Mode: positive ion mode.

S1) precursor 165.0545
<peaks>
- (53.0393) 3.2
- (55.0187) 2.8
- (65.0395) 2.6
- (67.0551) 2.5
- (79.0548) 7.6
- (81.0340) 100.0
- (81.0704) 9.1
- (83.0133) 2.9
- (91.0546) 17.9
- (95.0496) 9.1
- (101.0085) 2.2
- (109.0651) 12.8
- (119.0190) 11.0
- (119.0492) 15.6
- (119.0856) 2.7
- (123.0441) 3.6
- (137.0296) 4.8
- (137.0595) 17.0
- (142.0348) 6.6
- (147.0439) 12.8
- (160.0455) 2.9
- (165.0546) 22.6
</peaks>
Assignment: Ion formula C9H9O3+; adduct and structure open. Confidence 1.00. Energy setting: 27.5.
Peak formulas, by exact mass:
- 165.0546: C9H9O3+ (precursor)
- 147.0439: C9H7O2+ (loss of H2O)
- 137.0595: C8H9O2+ (loss of CO)
- 119.0492: C8H7O+ (loss of CH2O2)
- 109.0651: C7H9O+ (loss of C2O2)
- 95.0496: C6H7O+ (loss of C3H2O2)
- 91.0546: C7H7+ (loss of C2H2O3)
- 81.0704: C6H9+ (loss of C3O3)
- 81.0340: C5H5O+ (loss of C4H4O2)
- 79.0548: C6H7+ (loss of C3H2O3)

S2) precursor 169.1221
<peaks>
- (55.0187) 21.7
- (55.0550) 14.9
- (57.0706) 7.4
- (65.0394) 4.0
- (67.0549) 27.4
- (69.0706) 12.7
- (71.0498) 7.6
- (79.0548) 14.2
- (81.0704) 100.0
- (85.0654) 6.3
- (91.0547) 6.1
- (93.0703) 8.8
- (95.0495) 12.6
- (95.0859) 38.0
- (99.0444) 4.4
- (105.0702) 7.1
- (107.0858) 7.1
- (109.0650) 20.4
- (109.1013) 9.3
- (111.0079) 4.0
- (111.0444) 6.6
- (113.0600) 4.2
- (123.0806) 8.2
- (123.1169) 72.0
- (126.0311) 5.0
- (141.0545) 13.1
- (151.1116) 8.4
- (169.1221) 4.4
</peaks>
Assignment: Ion formula C10H17O2+; adduct and structure open. Confidence 1.00. Energy setting: 27.5.
Peak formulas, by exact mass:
- 169.1221: C10H17O2+ (precursor)
- 151.1116: C10H15O+ (loss of H2O)
- 123.1169: C9H15+ (loss of CH2O2)
- 123.0806: C8H11O+ (loss of C2H6O)
- 113.0600: C6H9O2+ (loss of C4H8)
- 111.0444: C6H7O2+ (loss of C4H10)
- 109.1013: C8H13+ (loss of C2H4O2)
- 109.0650: C7H9O+ (loss of C3H8O)
- 107.0858: C8H11+ (loss of C2H6O2)
- 105.0702: C8H9+ (loss of C2H8O2)
- 99.0444: C5H7O2+ (loss of C5H10)
- 95.0859: C7H11+ (loss of C3H6O2)
- 95.0495: C6H7O+ (loss of C4H10O)
- 93.0703: C7H9+ (loss of C3H8O2)
- 91.0547: C7H7+ (loss of C3H10O2)
- 85.0654: C5H9O+ (loss of C5H8O)
- 81.0704: C6H9+ (loss of C4H8O2)
- 79.0548: C6H7+ (loss of C4H10O2)
- 71.0498: C4H7O+ (loss of C6H10O)
- 69.0706: C5H9+
- 67.0549: C5H7+
- 65.0394: C5H5+
- 57.0706: C4H9+
- 55.0550: C4H7+
- 55.0187: C3H3O+

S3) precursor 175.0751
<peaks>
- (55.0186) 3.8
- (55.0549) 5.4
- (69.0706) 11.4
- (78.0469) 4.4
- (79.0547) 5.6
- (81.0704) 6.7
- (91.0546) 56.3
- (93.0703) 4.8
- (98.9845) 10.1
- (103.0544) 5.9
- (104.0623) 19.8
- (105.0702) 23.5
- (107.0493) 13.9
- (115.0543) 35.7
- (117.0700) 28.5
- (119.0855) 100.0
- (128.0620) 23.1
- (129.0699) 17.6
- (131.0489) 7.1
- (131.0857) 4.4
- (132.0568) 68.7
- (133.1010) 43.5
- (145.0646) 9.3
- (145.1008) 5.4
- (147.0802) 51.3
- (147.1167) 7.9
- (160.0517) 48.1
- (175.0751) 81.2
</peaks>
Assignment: Ion formula C11H11O2+; adduct and structure open. Confidence 1.00. Energy setting: 27.5.
Candidates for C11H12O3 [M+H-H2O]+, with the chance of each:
- 2-methoxy-6-[(E)-prop-1-enyl]benzoic acid, CC=Cc1cccc(OC)c1C(=O)O 8%
- 5-methoxy-1,2-dihydronaphthalene-1,2-diol, COc1cccc2c1C=CC(O)C2O 6%
- 4-hydroxy-5-methoxy-3,4-dihydro-2H-naphthalen-1-one, COc1cccc2c1C(O)CCC2=O 4%
- Dehydrozingerone, COc1cc(C=CC(C)=O)ccc1O 4%
- something else 78%
Peak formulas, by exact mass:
- 175.0751: C11H11O2+ (precursor)
- 160.0517: C10H8O2+•
- 147.0802: C10H11O+ (loss of CO)
- 145.0646: C10H9O+ (loss of CH2O)
- 132.0568: C9H8O+•
- 131.0857: C10H11+ (loss of CO2)
- 131.0489: C9H7O+ (loss of C2H4O)
- 129.0699: C10H9+ (loss of CH2O2)
- 128.0620: C10H8+•
- 119.0855: C9H11+ (loss of C2O2)
- 117.0700: C9H9+ (loss of C2H2O2)
- 115.0543: C9H7+ (loss of C2H4O2)
- 107.0493: C7H7O+ (loss of C4H4O)
- 105.0702: C8H9+ (loss of C3H2O2)
- 104.0623: C8H8+•
- 103.0544: C8H7+ (loss of C3H4O2)
- 93.0703: C7H9+ (loss of C4H2O2)
- 91.0546: C7H7+ (loss of C4H4O2)
- 79.0547: C6H7+ (loss of C5H4O2)
- 55.0549: C4H7+

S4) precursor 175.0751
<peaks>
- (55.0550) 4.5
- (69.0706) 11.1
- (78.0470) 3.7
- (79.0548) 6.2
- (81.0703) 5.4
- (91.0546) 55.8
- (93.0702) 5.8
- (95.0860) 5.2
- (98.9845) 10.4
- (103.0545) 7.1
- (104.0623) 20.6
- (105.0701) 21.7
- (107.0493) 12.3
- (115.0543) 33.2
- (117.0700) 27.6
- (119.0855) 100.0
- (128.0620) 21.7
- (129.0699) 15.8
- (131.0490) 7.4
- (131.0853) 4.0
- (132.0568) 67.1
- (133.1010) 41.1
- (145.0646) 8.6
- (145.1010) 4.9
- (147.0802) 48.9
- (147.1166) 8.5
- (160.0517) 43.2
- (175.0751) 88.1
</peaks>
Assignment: Ion formula C11H11O2+; adduct and structure open. Confidence 1.00. Energy setting: 27.5.
Candidates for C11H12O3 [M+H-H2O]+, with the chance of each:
- 2-methoxy-6-[(E)-prop-1-enyl]benzoic acid, CC=Cc1cccc(OC)c1C(=O)O 8%
- 5-methoxy-1,2-dihydronaphthalene-1,2-diol, COc1cccc2c1C=CC(O)C2O 6%
- 4-hydroxy-5-methoxy-3,4-dihydro-2H-naphthalen-1-one, COc1cccc2c1C(O)CCC2=O 4%
- Dehydrozingerone, COc1cc(C=CC(C)=O)ccc1O 4%
- something else 78%
Peak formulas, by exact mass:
- 175.0751: C11H11O2+ (precursor)
- 160.0517: C10H8O2+•
- 147.0802: C10H11O+ (loss of CO)
- 145.0646: C10H9O+ (loss of CH2O)
- 132.0568: C9H8O+•
- 131.0853: C10H11+ (loss of CO2)
- 131.0490: C9H7O+ (loss of C2H4O)
- 129.0699: C10H9+ (loss of CH2O2)
- 128.0620: C10H8+•
- 119.0855: C9H11+ (loss of C2O2)
- 117.0700: C9H9+ (loss of C2H2O2)
- 115.0543: C9H7+ (loss of C2H4O2)
- 107.0493: C7H7O+ (loss of C4H4O)
- 105.0701: C8H9+ (loss of C3H2O2)
- 104.0623: C8H8+•
- 103.0545: C8H7+ (loss of C3H4O2)
- 93.0702: C7H9+ (loss of C4H2O2)
- 91.0546: C7H7+ (loss of C4H4O2)
- 79.0548: C6H7+ (loss of C5H4O2)
- 55.0550: C4H7+

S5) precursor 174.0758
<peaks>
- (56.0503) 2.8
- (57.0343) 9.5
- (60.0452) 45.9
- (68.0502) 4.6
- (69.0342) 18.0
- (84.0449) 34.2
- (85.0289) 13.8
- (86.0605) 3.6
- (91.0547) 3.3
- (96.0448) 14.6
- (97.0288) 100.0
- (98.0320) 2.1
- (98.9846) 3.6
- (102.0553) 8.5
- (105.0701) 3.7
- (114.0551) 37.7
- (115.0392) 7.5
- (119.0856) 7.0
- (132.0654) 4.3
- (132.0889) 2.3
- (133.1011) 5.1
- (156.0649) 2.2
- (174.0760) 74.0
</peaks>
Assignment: Ion formula C7H12NO4+; adduct and structure open. Likely class: Organooxygen compounds. Confidence 1.00. Energy setting: 27.5.
Peak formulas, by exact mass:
- 174.0760: C7H12NO4+ (precursor)
- 132.0654: C5H10NO3+ (loss of C2H2O)
- 115.0392: C5H7O3+ (loss of C2H5NO)
- 114.0551: C5H8NO2+ (loss of C2H4O2)
- 102.0553: C4H8NO2+ (loss of C3H4O2)
- 97.0288: C5H5O2+ (loss of C2H7NO2)
- 96.0448: C5H6NO+ (loss of C2H6O3)
- 85.0289: C4H5O2+ (loss of C3H7NO2)
- 84.0449: C4H6NO+ (loss of C3H6O3)
- 69.0342: C4H5O+
- 68.0502: C4H6N+
- 60.0452: C2H6NO+
- 57.0343: C3H5O+

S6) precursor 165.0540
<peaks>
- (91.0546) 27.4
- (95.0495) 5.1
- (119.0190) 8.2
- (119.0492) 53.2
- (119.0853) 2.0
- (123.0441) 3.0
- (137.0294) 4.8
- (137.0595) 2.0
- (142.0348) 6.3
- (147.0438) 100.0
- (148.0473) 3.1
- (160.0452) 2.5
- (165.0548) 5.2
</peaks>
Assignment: C9H8O3, seen as [M+H]+. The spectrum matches p-coumaric acid, c1cc(C=CC(=O)O)ccc1O (MSI level 2). Alternative with the same formula: 3-hydroxycinnamic acid (O=C(O)C=Cc1cccc(O)c1). Belongs to Phenylpropanoids and polyketides / Cinnamic acids and derivatives. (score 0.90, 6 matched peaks). Energy setting: 27.5.
Peak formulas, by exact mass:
- 165.0548: C9H9O3+ (precursor)
- 147.0438: C9H7O2+ (loss of H2O)
- 123.0441: C7H7O2+ (loss of C2H2O)
- 119.0492: C8H7O+ (loss of CH2O2)
- 95.0495: C6H7O+ (loss of C3H2O2)
- 91.0546: C7H7+ (loss of C2H2O3)

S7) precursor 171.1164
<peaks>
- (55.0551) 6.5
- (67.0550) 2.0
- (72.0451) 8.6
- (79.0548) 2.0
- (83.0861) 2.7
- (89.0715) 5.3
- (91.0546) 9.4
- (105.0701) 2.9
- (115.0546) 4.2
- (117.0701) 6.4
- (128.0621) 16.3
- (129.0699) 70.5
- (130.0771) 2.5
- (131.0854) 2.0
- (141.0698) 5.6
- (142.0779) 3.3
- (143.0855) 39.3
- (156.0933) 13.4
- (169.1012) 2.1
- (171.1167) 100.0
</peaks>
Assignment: Ion formula C13H15+; adduct and structure open. Confidence 0.99. Energy setting: 27.5.
Peak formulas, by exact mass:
- 171.1167: C13H15+ (precursor)
- 156.0933: C12H12+•
- 143.0855: C11H11+ (loss of C2H4)
- 141.0698: C11H9+ (loss of C2H6)
- 129.0699: C10H9+ (loss of C3H6)
- 128.0621: C10H8+•
- 117.0701: C9H9+ (loss of C4H6)
- 115.0546: C9H7+ (loss of C4H8)
- 105.0701: C8H9+ (loss of C5H6)
- 91.0546: C7H7+ (loss of C6H8)
- 55.0551: C4H7+

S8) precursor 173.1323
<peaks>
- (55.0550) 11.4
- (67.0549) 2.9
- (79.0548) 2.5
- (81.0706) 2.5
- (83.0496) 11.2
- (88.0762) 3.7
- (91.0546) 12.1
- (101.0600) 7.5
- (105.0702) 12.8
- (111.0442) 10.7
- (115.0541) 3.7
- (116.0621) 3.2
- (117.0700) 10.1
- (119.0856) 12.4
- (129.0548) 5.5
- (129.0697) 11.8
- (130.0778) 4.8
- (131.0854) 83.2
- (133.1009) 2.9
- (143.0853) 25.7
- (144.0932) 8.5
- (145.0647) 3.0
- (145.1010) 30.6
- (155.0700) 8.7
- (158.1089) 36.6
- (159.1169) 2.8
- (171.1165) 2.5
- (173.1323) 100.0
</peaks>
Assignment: Ion formula C13H17+; adduct and structure open. Confidence 1.00. Energy setting: 27.5.
Peak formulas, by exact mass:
- 173.1323: C13H17+ (precursor)
- 158.1089: C12H14+•
- 145.1010: C11H13+ (loss of C2H4)
- 144.0932: C11H12+•
- 143.0853: C11H11+ (loss of C2H6)
- 131.0854: C10H11+ (loss of C3H6)
- 129.0697: C10H9+ (loss of C3H8)
- 119.0856: C9H11+ (loss of C4H6)
- 117.0700: C9H9+ (loss of C4H8)
- 115.0541: C9H7+ (loss of C4H10)
- 105.0702: C8H9+ (loss of C5H8)
- 91.0546: C7H7+ (loss of C6H10)
- 55.0550: C4H7+

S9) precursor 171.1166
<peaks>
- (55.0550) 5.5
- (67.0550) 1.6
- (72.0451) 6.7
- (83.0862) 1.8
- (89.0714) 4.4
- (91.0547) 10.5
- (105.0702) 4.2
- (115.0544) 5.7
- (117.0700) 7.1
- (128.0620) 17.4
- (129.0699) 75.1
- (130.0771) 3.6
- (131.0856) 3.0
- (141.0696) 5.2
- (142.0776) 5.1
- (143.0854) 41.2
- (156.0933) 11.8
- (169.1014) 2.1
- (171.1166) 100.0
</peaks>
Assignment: Ion formula C13H15+; adduct and structure open. Confidence 0.99. Energy setting: 27.5.
Peak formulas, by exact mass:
- 171.1166: C13H15+ (precursor)
- 156.0933: C12H12+•
- 143.0854: C11H11+ (loss of C2H4)
- 141.0696: C11H9+ (loss of C2H6)
- 129.0699: C10H9+ (loss of C3H6)
- 128.0620: C10H8+•
- 117.0700: C9H9+ (loss of C4H6)
- 115.0544: C9H7+ (loss of C4H8)
- 105.0702: C8H9+ (loss of C5H6)
- 91.0547: C7H7+ (loss of C6H8)
- 55.0550: C4H7+

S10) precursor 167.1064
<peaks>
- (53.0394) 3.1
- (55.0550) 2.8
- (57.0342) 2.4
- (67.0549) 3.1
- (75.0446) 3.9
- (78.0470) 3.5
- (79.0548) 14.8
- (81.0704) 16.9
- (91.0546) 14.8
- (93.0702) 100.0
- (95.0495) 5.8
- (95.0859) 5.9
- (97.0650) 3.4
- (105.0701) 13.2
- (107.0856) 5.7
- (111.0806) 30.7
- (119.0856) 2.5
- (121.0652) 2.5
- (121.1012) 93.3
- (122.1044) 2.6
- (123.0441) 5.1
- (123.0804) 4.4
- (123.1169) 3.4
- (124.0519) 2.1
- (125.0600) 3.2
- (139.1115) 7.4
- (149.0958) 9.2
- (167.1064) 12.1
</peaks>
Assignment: Likely formula C10H14O2 ([M+H]+, ion C10H15O2+). Confidence 0.95. Energy setting: 27.5.
Candidates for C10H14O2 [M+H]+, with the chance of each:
- Nepetalactone, CC1=COC(=O)C2C(C)CCC12 8%
- 3-propan-2-ylidene-5-prop-1-en-2-yloxolan-2-one, C=C(C)C1CC(=C(C)C)C(=O)O1 8%
- Mintlactone, CC1=C2CCC(C)CC2OC1=O 4%
- 2,4-dimethyl-3-(2-methylprop-1-enyl)-2H-furan-5-one, CC(C)=CC1=C(C)C(=O)OC1C 4%
- something else 76%
Peak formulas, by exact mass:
- 167.1064: C10H15O2+ (precursor)
- 149.0958: C10H13O+ (loss of H2O)
- 139.1115: C9H15O+ (loss of CO)
- 123.0804: C8H11O+ (loss of C2H4O)
- 123.0441: C7H7O2+ (loss of C3H8)
- 121.1012: C9H13+ (loss of CH2O2)
- 111.0806: C7H11O+ (loss of C3H4O)
- 107.0856: C8H11+ (loss of C2H4O2)
- 105.0701: C8H9+ (loss of C2H6O2)
- 95.0859: C7H11+ (loss of C3H4O2)
- 95.0495: C6H7O+ (loss of C4H8O)
- 93.0702: C7H9+ (loss of C3H6O2)
- 91.0546: C7H7+ (loss of C3H8O2)
- 81.0704: C6H9+ (loss of C4H6O2)
- 79.0548: C6H7+ (loss of C4H8O2)

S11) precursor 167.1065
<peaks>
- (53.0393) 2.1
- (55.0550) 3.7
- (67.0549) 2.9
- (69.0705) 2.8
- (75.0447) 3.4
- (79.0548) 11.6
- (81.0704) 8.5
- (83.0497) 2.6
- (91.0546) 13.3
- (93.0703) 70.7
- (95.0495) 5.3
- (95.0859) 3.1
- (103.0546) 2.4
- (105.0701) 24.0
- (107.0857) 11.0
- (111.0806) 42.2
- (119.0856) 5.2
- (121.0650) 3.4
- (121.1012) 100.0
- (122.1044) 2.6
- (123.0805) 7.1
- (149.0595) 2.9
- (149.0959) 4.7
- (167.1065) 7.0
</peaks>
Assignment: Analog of FA 9:2; mass difference +12.0000, +C. So [M+H]+ of C10H14O2. Treat the relationship as a lead only. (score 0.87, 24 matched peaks). Energy setting: 27.5.
Peak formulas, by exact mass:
- 167.1065: C10H15O2+ (precursor)
- 149.0959: C10H13O+ (loss of H2O)
- 123.0805: C8H11O+ (loss of C2H4O)
- 121.1012: C9H13+ (loss of CH2O2)
- 121.0650: C8H9O+ (loss of C2H6O)
- 119.0856: C9H11+ (loss of CH4O2)
- 111.0806: C7H11O+ (loss of C3H4O)
- 107.0857: C8H11+ (loss of C2H4O2)
- 105.0701: C8H9+ (loss of C2H6O2)
- 103.0546: C8H7+ (loss of C2H8O2)
- 95.0859: C7H11+ (loss of C3H4O2)
- 95.0495: C6H7O+ (loss of C4H8O)
- 93.0703: C7H9+ (loss of C3H6O2)
- 91.0546: C7H7+ (loss of C3H8O2)
- 83.0497: C5H7O+ (loss of C5H8O)
- 81.0704: C6H9+ (loss of C4H6O2)
- 79.0548: C6H7+ (loss of C4H8O2)
- 69.0705: C5H9+ (loss of C5H6O2)
- 67.0549: C5H7+
- 55.0550: C4H7+

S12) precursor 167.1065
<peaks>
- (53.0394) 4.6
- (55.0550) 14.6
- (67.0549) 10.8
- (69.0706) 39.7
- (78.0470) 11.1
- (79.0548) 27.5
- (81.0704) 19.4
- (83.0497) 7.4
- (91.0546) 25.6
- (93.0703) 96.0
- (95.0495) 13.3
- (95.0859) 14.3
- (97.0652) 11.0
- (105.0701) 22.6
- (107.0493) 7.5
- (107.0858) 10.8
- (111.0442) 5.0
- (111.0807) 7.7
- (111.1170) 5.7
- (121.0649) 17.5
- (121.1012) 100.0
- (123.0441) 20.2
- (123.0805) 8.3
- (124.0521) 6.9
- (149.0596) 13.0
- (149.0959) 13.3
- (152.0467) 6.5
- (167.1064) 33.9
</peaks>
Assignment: Likely formula C10H14O2 ([M+H]+, ion C10H15O2+). Confidence 0.95. Energy setting: 27.5.
Candidates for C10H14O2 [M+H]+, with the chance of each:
- Nepetalactone, CC1=COC(=O)C2C(C)CCC12 8%
- 3-propan-2-ylidene-5-prop-1-en-2-yloxolan-2-one, C=C(C)C1CC(=C(C)C)C(=O)O1 8%
- Mintlactone, CC1=C2CCC(C)CC2OC1=O 4%
- 2,4-dimethyl-3-(2-methylprop-1-enyl)-2H-furan-5-one, CC(C)=CC1=C(C)C(=O)OC1C 4%
- something else 76%
Peak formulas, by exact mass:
- 167.1064: C10H15O2+ (precursor)
- 149.0959: C10H13O+ (loss of H2O)
- 123.0805: C8H11O+ (loss of C2H4O)
- 123.0441: C7H7O2+ (loss of C3H8)
- 121.1012: C9H13+ (loss of CH2O2)
- 121.0649: C8H9O+ (loss of C2H6O)
- 111.1170: C8H15+ (loss of C2O2)
- 111.0807: C7H11O+ (loss of C3H4O)
- 111.0442: C6H7O2+ (loss of C4H8)
- 107.0858: C8H11+ (loss of C2H4O2)
- 107.0493: C7H7O+ (loss of C3H8O)
- 105.0701: C8H9+ (loss of C2H6O2)
- 97.0652: C6H9O+ (loss of C4H6O)
- 95.0859: C7H11+ (loss of C3H4O2)
- 95.0495: C6H7O+ (loss of C4H8O)
- 93.0703: C7H9+ (loss of C3H6O2)
- 91.0546: C7H7+ (loss of C3H8O2)
- 83.0497: C5H7O+ (loss of C5H8O)
- 81.0704: C6H9+ (loss of C4H6O2)
- 79.0548: C6H7+ (loss of C4H8O2)
- 78.0470: C6H6+•
- 69.0706: C5H9+ (loss of C5H6O2)
- 67.0549: C5H7+
- 55.0550: C4H7+
- 53.0394: C4H5+

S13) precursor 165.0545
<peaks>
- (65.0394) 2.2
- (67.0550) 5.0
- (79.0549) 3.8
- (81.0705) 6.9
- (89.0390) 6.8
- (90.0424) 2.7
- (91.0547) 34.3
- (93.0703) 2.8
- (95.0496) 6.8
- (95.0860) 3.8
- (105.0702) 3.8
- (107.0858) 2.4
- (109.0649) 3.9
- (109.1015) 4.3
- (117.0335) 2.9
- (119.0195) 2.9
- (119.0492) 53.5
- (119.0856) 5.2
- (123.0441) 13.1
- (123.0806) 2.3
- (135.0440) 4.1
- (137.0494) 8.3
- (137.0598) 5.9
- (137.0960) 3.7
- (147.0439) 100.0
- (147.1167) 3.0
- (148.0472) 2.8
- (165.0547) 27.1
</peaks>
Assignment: Tentative: p-coumaric acid (C9H8O3, [M+H]+), O=C(O)C=Cc1ccc(O)cc1, or a close isomer. Ambiguous: 3-hydroxycinnamic acid (O=C(O)C=Cc1cccc(O)c1) fits too. Compound class: Phenylpropanoids and polyketides > Cinnamic acids and derivatives. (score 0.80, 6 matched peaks). Energy setting: 27.5.
Peak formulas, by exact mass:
- 165.0547: C9H9O3+ (precursor)
- 147.0439: C9H7O2+ (loss of H2O)
- 123.0441: C7H7O2+ (loss of C2H2O)
- 119.0492: C8H7O+ (loss of CH2O2)
- 95.0496: C6H7O+ (loss of C3H2O2)
- 91.0547: C7H7+ (loss of C2H2O3)
- 65.0394: C5H5+

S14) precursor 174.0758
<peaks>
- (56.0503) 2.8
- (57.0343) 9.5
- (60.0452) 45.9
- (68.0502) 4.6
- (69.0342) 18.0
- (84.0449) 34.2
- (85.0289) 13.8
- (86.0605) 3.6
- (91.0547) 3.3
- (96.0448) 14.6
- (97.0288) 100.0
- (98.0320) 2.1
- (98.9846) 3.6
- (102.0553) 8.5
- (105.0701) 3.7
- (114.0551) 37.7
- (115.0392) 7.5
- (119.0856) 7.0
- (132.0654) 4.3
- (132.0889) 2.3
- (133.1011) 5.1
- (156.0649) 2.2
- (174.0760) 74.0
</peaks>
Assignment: Ion formula C7H12NO4+; adduct and structure open. Likely class: Organooxygen compounds. Confidence 1.00. Energy setting: 27.5.
Peak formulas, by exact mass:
- 174.0760: C7H12NO4+ (precursor)
- 132.0654: C5H10NO3+ (loss of C2H2O)
- 115.0392: C5H7O3+ (loss of C2H5NO)
- 114.0551: C5H8NO2+ (loss of C2H4O2)
- 102.0553: C4H8NO2+ (loss of C3H4O2)
- 97.0288: C5H5O2+ (loss of C2H7NO2)
- 96.0448: C5H6NO+ (loss of C2H6O3)
- 85.0289: C4H5O2+ (loss of C3H7NO2)
- 84.0449: C4H6NO+ (loss of C3H6O3)
- 69.0342: C4H5O+
- 68.0502: C4H6N+
- 60.0452: C2H6NO+
- 57.0343: C3H5O+

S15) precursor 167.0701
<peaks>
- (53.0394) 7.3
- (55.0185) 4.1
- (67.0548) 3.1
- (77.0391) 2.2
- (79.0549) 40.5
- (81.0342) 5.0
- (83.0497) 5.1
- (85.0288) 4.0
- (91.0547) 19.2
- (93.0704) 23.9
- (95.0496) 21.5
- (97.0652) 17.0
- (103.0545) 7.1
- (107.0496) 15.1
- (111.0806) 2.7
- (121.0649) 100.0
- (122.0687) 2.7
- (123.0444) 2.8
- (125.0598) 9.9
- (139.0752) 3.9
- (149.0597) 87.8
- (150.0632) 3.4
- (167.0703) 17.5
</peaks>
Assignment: Ion formula C9H11O3+; adduct and structure open. Confidence 1.00. Energy setting: 27.5.
Peak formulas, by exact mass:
- 167.0703: C9H11O3+ (precursor)
- 149.0597: C9H9O2+ (loss of H2O)
- 125.0598: C7H9O2+ (loss of C2H2O)
- 121.0649: C8H9O+ (loss of CH2O2)
- 107.0496: C7H7O+ (loss of C2H4O2)
- 103.0545: C8H7+ (loss of CH2O2 + H2O)
- 97.0652: C6H9O+ (loss of C3H2O2)
- 95.0496: C6H7O+ (loss of C3H4O2)
- 93.0704: C7H9+ (loss of C2H2O3)
- 91.0547: C7H7+ (loss of C2H4O3)
- 85.0288: C4H5O2+ (loss of C5H6O)
- 83.0497: C5H7O+ (loss of C4H4O2)
- 81.0342: C5H5O+ (loss of C4H6O2)
- 79.0549: C6H7+ (loss of C3H4O3)
- 55.0185: C3H3O+
- 53.0394: C4H5+

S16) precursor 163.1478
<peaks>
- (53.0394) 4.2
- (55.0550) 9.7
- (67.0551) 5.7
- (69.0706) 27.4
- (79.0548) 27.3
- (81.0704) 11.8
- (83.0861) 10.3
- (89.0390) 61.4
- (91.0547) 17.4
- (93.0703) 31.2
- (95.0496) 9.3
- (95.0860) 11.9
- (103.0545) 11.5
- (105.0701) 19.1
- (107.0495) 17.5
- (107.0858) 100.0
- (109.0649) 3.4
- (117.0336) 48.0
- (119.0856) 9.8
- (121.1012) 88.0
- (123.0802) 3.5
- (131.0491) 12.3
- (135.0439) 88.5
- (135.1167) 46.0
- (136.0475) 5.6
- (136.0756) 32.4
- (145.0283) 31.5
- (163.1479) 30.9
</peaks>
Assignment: Ion formula C12H19+; adduct and structure open. Confidence 1.00. Energy setting: 27.5.
Peak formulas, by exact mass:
- 163.1479: C12H19+ (precursor)
- 135.1167: C10H15+ (loss of C2H4)
- 121.1012: C9H13+ (loss of C3H6)
- 119.0856: C9H11+ (loss of C3H8)
- 107.0858: C8H11+ (loss of C4H8)
- 105.0701: C8H9+ (loss of C4H10)
- 95.0860: C7H11+ (loss of C5H8)
- 93.0703: C7H9+ (loss of C5H10)
- 91.0547: C7H7+ (loss of C5H12)
- 83.0861: C6H11+ (loss of C6H8)
- 81.0704: C6H9+ (loss of C6H10)
- 79.0548: C6H7+ (loss of C6H12)
- 69.0706: C5H9+ (loss of C7H10)
- 67.0551: C5H7+ (loss of C7H12)
- 55.0550: C4H7+
- 53.0394: C4H5+

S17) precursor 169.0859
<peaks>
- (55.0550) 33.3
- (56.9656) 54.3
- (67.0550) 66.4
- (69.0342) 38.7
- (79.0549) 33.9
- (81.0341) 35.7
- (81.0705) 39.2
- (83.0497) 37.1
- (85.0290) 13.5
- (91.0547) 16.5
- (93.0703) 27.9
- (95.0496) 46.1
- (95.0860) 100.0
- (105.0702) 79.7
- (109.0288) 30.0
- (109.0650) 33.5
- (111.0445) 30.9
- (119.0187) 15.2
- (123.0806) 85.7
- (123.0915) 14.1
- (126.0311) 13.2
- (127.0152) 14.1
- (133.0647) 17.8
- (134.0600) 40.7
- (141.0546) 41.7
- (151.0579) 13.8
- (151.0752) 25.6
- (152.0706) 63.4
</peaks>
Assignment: Likely formula C9H12O3 ([M+H]+, ion C9H13O3+). Confidence 1.00. Energy setting: 27.5.
Candidates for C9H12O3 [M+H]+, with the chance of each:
- Epoxyoxophorone, CC1(C)CC(=O)C2OC2(C)C1=O 14%
- 2-[(E)-but-1-enyl]-3-hydroxy-2,3-dihydropyran-6-one, CCC=CC1OC(=O)C=CC1O 3%
- something else 83%
Peak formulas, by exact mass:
- 151.0752: C9H11O2+ (loss of H2O)
- 141.0546: C7H9O3+ (loss of C2H4)
- 133.0647: C9H9O+ (loss of 2 H2O)
- 126.0311: C6H6O3+•
- 123.0806: C8H11O+ (loss of CH2O2)
- 111.0445: C6H7O2+ (loss of C3H6O)
- 109.0650: C7H9O+ (loss of C2H4O2)
- 109.0288: C6H5O2+ (loss of C3H8O)
- 105.0702: C8H9+ (loss of CH2O2 + H2O)
- 95.0860: C7H11+ (loss of C2H2O3)
- 95.0496: C6H7O+ (loss of C3H6O2)
- 93.0703: C7H9+ (loss of C2H4O3)
- 91.0547: C7H7+ (loss of C2H6O3)
- 85.0290: C4H5O2+ (loss of C5H8O)
- 83.0497: C5H7O+ (loss of C4H6O2)
- 81.0705: C6H9+ (loss of C3H4O3)
- 81.0341: C5H5O+ (loss of C4H8O2)
- 79.0549: C6H7+ (loss of C3H6O3)
- 69.0342: C4H5O+
- 67.0550: C5H7+
- 55.0550: C4H7+

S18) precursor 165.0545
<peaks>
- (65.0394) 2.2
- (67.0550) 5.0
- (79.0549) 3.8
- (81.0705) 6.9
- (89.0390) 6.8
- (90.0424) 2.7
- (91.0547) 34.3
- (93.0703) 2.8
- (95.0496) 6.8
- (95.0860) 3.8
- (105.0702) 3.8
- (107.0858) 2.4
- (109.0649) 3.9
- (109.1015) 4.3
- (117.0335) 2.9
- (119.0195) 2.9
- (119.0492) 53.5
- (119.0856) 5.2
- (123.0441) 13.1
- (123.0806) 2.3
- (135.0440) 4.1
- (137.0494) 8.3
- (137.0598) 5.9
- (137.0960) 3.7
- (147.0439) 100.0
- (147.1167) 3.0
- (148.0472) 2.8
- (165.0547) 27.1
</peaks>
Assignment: Ion formula C9H9O3+; adduct and structure open. Confidence 1.00. Energy setting: 27.5.
Peak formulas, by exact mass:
- 165.0547: C9H9O3+ (precursor)
- 147.0439: C9H7O2+ (loss of H2O)
- 137.0598: C8H9O2+ (loss of CO)
- 135.0440: C8H7O2+ (loss of CH2O)
- 123.0441: C7H7O2+ (loss of C2H2O)
- 119.0492: C8H7O+ (loss of CH2O2)
- 95.0496: C6H7O+ (loss of C3H2O2)
- 91.0547: C7H7+ (loss of C2H2O3)
- 89.0390: C7H5+ (loss of C2H4O3)
- 81.0705: C6H9+ (loss of C3O3)
- 67.0550: C5H7+ (loss of C4H2O3)

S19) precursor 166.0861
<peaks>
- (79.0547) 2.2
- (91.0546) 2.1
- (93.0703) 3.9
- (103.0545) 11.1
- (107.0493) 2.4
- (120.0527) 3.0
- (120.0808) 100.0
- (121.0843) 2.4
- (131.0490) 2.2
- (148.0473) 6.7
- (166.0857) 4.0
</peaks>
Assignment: [M+H]+, C9H11NO2, O=C(O)C(N)Cc1ccccc1, Phenylalanine [level 2]. Class: Carboxylic acids and derivatives. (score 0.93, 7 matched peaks). Energy setting: 27.5.
Peak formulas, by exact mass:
- 166.0857: C9H12NO2+ (precursor)
- 131.0490: C9H7O+ (loss of H2O + NH3)
- 120.0808: C8H10N+ (loss of CH2O2)
- 107.0493: C7H7O+ (loss of C2H5NO)
- 103.0545: C8H7+ (loss of CH5NO2)
- 93.0703: C7H9+ (loss of C2H3NO2)
- 91.0546: C7H7+ (loss of C2H5NO2)
- 79.0547: C6H7+ (loss of C3H5NO2)

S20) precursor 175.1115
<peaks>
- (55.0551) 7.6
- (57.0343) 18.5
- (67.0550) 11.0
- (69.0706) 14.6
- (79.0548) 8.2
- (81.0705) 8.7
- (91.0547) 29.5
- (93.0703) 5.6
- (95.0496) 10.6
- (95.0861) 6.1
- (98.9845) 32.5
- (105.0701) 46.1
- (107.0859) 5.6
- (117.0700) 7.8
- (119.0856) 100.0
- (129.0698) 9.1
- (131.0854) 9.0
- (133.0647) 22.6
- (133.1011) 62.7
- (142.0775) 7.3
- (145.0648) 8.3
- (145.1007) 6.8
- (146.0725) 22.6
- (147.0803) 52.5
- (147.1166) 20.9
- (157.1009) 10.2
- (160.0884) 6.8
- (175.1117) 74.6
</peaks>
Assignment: Ion formula C12H15O+; adduct and structure open. Confidence 1.00. Energy setting: 27.5.
Peak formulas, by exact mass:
- 175.1117: C12H15O+ (precursor)
- 157.1009: C12H13+ (loss of H2O)
- 147.1166: C11H15+ (loss of CO)
- 147.0803: C10H11O+ (loss of C2H4)
- 146.0725: C10H10O+•
- 145.1007: C11H13+ (loss of CH2O)
- 145.0648: C10H9O+ (loss of C2H6)
- 133.1011: C10H13+ (loss of C2H2O)
- 133.0647: C9H9O+ (loss of C3H6)
- 131.0854: C10H11+ (loss of C2H4O)
- 129.0698: C10H9+ (loss of C2H6O)
- 119.0856: C9H11+ (loss of C3H4O)
- 117.0700: C9H9+ (loss of C3H6O)
- 107.0859: C8H11+ (loss of C4H4O)
- 105.0701: C8H9+ (loss of C4H6O)
- 95.0861: C7H11+ (loss of C5H4O)
- 95.0496: C6H7O+ (loss of C6H8)
- 93.0703: C7H9+ (loss of C5H6O)
- 91.0547: C7H7+ (loss of C5H8O)
- 81.0705: C6H9+ (loss of C6H6O)
- 79.0548: C6H7+ (loss of C6H8O)
- 69.0706: C5H9+
- 67.0550: C5H7+
- 57.0343: C3H5O+
- 55.0551: C4H7+

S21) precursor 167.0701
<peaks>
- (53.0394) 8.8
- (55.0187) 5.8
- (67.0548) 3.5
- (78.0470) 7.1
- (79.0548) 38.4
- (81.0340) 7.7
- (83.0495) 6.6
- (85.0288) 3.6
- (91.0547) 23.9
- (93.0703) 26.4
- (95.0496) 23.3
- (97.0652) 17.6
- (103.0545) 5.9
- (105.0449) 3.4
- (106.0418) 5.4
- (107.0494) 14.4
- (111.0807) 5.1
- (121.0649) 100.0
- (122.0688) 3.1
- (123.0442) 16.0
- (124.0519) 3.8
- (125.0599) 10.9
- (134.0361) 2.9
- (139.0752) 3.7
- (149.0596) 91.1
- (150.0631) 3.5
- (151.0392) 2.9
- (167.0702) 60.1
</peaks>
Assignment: Likely formula C9H10O3 ([M+H]+, ion C9H11O3+). Confidence 0.91. Energy setting: 27.5.
Peak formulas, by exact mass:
- 167.0702: C9H11O3+ (precursor)
- 149.0596: C9H9O2+ (loss of H2O)
- 125.0599: C7H9O2+ (loss of C2H2O)
- 123.0442: C7H7O2+ (loss of C2H4O)
- 121.0649: C8H9O+ (loss of CH2O2)
- 111.0807: C7H11O+ (loss of C2O2)
- 107.0494: C7H7O+ (loss of C2H4O2)
- 103.0545: C8H7+ (loss of CH2O2 + H2O)
- 97.0652: C6H9O+ (loss of C3H2O2)
- 95.0496: C6H7O+ (loss of C3H4O2)
- 93.0703: C7H9+ (loss of C2H2O3)
- 91.0547: C7H7+ (loss of C2H4O3)
- 83.0495: C5H7O+ (loss of C4H4O2)
- 81.0340: C5H5O+ (loss of C4H6O2)
- 79.0548: C6H7+ (loss of C3H4O3)
- 55.0187: C3H3O+
- 53.0394: C4H5+

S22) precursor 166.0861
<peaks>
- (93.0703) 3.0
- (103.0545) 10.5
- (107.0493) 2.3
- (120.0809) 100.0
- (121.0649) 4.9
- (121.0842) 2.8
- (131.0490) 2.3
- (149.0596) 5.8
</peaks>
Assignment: Putatively Phenylalanine (C9H11NO2, [M+H]+): c1cccc(CC(N)C(=O)O)c1 A positional isomer or stereoisomer could give the same spectrum. Compound class: Carboxylic acids and derivatives. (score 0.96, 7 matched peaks). Energy setting: 27.5.
Peak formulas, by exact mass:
- 149.0596: C9H9O2+ (loss of NH3)
- 131.0490: C9H7O+ (loss of H2O + NH3)
- 120.0809: C8H10N+ (loss of CH2O2)
- 107.0493: C7H7O+ (loss of C2H5NO)
- 103.0545: C8H7+ (loss of CH5NO2)
- 93.0703: C7H9+ (loss of C2H3NO2)

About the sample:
Organism listed for the study: Catalpa ovata
Mass spectrometer: Q Exactive
Data set: Reference metabolome of Catalpa ovata, several tissues, redundant spectra removed
